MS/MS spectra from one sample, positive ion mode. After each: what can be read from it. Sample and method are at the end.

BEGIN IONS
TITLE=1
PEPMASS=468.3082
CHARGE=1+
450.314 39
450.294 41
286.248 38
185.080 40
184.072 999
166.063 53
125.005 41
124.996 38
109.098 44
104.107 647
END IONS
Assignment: lysophosphatidylcholine; LPC 14:0; C22H46NO7P; [M+H]+. Branching and the place of the chain on the backbone are not determined. It comes off at 1.4 min. Collision energy 20.

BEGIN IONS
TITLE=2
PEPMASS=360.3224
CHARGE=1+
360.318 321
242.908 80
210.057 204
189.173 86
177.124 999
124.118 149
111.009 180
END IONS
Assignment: Composition C22H43NNaO+; not identified further. Another ion of the same compound would help confirm this. It comes off at 3.4 min. Collision energy 20.

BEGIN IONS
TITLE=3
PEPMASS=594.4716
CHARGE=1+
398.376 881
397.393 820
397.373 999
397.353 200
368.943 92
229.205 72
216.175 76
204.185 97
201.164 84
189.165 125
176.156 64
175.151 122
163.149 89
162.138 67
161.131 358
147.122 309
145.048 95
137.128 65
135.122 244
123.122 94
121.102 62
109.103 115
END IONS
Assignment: Composition C35H64NO6+; not identified further. It comes off at 3.5 min. Collision energy 20.

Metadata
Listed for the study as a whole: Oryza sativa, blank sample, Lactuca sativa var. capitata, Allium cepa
Mass spectrometer: Waters Xevo G2 Q-Tof
Sample metadata: bio material: MAFF:JP205306; biomaterial provider: NARO Genebank; tissue: caryopsis
Project: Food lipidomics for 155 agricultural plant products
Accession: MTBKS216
